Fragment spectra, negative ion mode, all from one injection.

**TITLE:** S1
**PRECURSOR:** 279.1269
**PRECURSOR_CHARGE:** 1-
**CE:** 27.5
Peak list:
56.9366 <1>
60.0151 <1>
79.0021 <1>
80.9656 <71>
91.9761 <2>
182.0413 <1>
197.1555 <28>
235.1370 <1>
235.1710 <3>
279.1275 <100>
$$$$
Composition C12H23O5S-; not identified further. Estimated probability 0.99. It comes off at 95 s.
Fragment ions: 80.9656 = HO3S-; 197.1555 = C12H21O2- (loss of H2O3S); 279.1275 = C12H23O5S- (precursor)

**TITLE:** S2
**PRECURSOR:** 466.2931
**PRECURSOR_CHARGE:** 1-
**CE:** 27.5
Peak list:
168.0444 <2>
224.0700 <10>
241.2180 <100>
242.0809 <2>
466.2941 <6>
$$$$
C22H45NO7P-; most likely C22H46NO7P as [M-H]-. No structure assigned. Estimated probability 0.99. It comes off at 161 s.
Candidates for C22H46NO7P [M-H]-, with the chance of each: CCCCCCCCCCCCCCC(=O)OCC(O)COP(=O)(O)OCCN(C)C (in silico): 14%; CC(C)CCCCCCCCCC(C)C(=O)OCC(O)COP(=O)(O)OCCN(C)C: 4%; other: 82%
Fragment ions: 224.0700 = C7H15NO5P-; 241.2180 = C15H29O2-; 466.2941 = C22H45NO7P- (precursor)

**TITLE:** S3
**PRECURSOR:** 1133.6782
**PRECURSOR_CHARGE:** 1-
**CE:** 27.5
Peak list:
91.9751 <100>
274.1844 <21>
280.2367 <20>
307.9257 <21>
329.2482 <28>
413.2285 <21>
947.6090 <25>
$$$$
No confident match or formula. It comes off at 166 s.

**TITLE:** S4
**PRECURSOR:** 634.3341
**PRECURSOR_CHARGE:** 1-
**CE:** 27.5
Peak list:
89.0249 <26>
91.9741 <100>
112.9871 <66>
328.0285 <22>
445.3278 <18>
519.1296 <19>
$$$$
Composition C28H54NNaO11P-; not identified further. This ion alone may not settle the call. Estimated probability 0.92. It comes off at 199 s.
Fragment ions: 89.0249 = C3H5O3-; 445.3278 = C26H46NaO4-

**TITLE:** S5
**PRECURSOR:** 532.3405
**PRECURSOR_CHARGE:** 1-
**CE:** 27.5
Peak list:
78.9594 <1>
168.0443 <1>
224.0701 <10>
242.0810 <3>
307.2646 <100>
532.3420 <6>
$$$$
Composition C27H51NO7P-; not identified further. This ion alone may not settle the call. Estimated probability 0.96. It comes off at 209 s.
Fragment ions: 224.0701 = C7H15NO5P-; 307.2646 = C20H35O2-; 532.3420 = C27H51NO7P- (precursor)

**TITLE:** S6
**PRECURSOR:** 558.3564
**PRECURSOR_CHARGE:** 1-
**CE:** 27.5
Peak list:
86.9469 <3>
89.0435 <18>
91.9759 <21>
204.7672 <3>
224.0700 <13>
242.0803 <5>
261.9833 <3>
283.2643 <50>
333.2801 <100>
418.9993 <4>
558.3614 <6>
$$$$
Composition C29H53NO7P-; not identified further. This ion alone may not settle the call. Estimated probability 0.91. It comes off at 231 s.
Fragment ions: 224.0700 = C7H15NO5P-; 242.0803 = C7H17NO6P-; 283.2643 = C18H35O2-; 333.2801 = C22H37O2-; 558.3614 = C29H53NO7P- (precursor)

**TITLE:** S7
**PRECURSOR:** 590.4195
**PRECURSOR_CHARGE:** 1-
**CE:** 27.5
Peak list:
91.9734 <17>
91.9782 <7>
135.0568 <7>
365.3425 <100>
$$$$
Composition C31H61NO7P-; not identified further. This ion alone may not settle the call. Estimated probability 0.93. It comes off at 356 s.
Fragment ions: 365.3425 = C24H45O2-

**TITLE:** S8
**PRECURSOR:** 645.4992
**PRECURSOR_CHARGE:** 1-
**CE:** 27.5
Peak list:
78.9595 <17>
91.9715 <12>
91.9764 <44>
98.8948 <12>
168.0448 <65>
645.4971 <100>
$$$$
C35H70N2O6P-; most likely C35H71N2O6P as [M-H]-. No structure assigned. Class: Sphingolipids. Estimated probability 0.95. It comes off at 378 s.
Fragment ions: 78.9595 = O3P-; 645.4971 = C35H70N2O6P- (precursor)

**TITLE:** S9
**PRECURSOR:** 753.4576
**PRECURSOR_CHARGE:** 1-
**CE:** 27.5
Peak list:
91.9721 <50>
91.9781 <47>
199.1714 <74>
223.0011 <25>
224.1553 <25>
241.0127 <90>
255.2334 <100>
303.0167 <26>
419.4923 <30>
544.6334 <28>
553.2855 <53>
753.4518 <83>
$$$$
[M-H]- of PI 12:0_16:0, C37H71O13P (rule-based lipid annotation). It comes off at 380 s.
Fragment ions: 199.1714 = C12H23O2-; 223.0011 = C6H8O7P-; 241.0127 = C6H10O8P-; 255.2334 = C16H31O2-; 753.4518 = C37H70O13P- (precursor)

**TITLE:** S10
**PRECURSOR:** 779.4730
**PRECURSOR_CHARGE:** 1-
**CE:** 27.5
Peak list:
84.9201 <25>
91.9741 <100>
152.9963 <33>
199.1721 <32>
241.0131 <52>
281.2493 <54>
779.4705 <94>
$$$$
Fragments are those of a phosphatidylinositol. Mass fits PI 12:0_18:1, C39H73O13P, as [M-H]-. It comes off at 387 s.
Fragment ions: 152.9963 = C3H6O5P-; 199.1721 = C12H23O2-; 281.2493 = C18H33O2-; 779.4705 = C39H72O13P- (precursor)

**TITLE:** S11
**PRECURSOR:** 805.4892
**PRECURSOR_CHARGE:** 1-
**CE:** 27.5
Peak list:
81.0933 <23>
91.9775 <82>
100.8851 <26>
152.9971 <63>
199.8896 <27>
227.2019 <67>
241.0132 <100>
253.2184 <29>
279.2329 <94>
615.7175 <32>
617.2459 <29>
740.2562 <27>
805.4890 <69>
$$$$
PI 32:2, C41H75O13P, [M-H]-; phosphatidylinositol by its class-specific fragments. It comes off at 400 s.
Fragment ions: 152.9971 = C3H6O5P-; 227.2019 = C14H27O2-; 253.2184 = C16H29O2-; 279.2329 = C18H31O2-; 805.4890 = C41H74O13P- (precursor)

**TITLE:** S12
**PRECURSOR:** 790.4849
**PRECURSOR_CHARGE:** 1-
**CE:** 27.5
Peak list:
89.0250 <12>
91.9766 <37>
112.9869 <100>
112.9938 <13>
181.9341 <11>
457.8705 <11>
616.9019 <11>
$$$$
Composition C38H74NNaO12P-; not identified further. This ion alone may not settle the call. Estimated probability 0.97. It comes off at 426 s.
Fragment ions: 89.0250 = C3H5O3-

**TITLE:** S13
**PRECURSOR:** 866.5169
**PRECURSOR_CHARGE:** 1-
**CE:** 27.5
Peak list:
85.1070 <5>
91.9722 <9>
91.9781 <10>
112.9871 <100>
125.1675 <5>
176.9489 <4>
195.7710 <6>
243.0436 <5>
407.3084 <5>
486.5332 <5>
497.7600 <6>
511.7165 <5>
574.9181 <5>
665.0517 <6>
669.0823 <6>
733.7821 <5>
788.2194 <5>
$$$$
Composition C44H78NNaO12P-; not identified further. This ion alone may not settle the call. Estimated probability 0.92. It comes off at 438 s.

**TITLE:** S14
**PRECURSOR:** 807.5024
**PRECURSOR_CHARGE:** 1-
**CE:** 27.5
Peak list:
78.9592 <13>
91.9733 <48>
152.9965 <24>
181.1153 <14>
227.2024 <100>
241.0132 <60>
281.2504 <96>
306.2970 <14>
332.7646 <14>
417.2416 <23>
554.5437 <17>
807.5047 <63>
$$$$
Fragments are those of a phosphatidylinositol. Mass fits PI 14:0_18:1, C41H77O13P, as [M-H]-. It comes off at 458 s.
Fragment ions: 78.9592 = O3P-; 152.9965 = C3H6O5P-; 227.2024 = C14H27O2-; 281.2504 = C18H33O2-; 807.5047 = C41H76O13P- (precursor)

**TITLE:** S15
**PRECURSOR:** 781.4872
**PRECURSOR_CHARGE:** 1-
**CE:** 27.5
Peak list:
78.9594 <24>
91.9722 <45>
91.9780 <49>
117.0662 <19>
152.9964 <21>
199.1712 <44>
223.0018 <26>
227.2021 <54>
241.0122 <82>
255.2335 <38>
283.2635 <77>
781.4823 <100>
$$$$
Level 3: PI 30:0 | C39H75O13P | [M-H]-. It comes off at 458 s.
Fragment ions: 78.9594 = O3P-; 152.9964 = C3H6O5P-; 199.1712 = C12H23O2-; 223.0018 = C6H8O7P-; 227.2021 = C14H27O2-; 241.0122 = C6H10O8P-; 255.2335 = C16H31O2-; 283.2635 = C18H35O2-; 781.4823 = C39H74O13P- (precursor)

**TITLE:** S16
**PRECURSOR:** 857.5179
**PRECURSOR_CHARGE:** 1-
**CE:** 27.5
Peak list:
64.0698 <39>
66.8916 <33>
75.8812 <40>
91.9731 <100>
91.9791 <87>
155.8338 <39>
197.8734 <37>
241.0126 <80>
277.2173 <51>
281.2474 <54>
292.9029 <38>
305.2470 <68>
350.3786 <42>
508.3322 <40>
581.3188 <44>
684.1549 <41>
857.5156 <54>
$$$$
Fragments are those of a phosphatidylinositol. Mass fits PI 18:1_18:3, C45H79O13P, as [M-H]-. It comes off at 459 s.
Fragment ions: 241.0126 = C6H10O8P-; 277.2173 = C18H29O2-; 281.2474 = C18H33O2-; 305.2470 = C20H33O2-; 857.5156 = C45H78O13P- (precursor)

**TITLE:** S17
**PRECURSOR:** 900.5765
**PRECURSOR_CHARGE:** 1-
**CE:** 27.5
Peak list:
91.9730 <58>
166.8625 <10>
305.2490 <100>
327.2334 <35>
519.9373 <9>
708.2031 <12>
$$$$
Composition C51H83NO10P-; not identified further. Class: Glycerophospholipids. Estimated probability 1.00. It comes off at 465 s.
Fragment ions: 305.2490 = C20H33O2-

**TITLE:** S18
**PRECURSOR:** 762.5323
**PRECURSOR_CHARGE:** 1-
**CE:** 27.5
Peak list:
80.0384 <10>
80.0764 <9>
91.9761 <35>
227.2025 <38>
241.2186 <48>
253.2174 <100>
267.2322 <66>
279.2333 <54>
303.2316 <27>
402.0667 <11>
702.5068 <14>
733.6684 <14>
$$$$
Fragments are those of a phosphatidylcholine. Mass fits PC 31:1, C39H76NO8P, as [M+HCOO]-. It comes off at 479 s.
Fragment ions: 227.2025 = C14H27O2-; 241.2186 = C15H29O2-; 253.2174 = C16H29O2-; 267.2322 = C17H31O2-; 279.2333 = C18H31O2-; 303.2316 = C20H31O2-; 702.5068 = C38H73NO8P- (loss of C2H4O2)

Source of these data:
Organism or sample type: Mus musculus
MS platform: Thermo Q Exactive Orbitrap
Run details: material: blood plasma; treatment: vehicle; medium: linoleic acid-enriched diet; diet: LA; chromatography: Reversed phase; Thermo Acclaim C30 (150 x 2.1mm,3um); sample source: Plasma
Study: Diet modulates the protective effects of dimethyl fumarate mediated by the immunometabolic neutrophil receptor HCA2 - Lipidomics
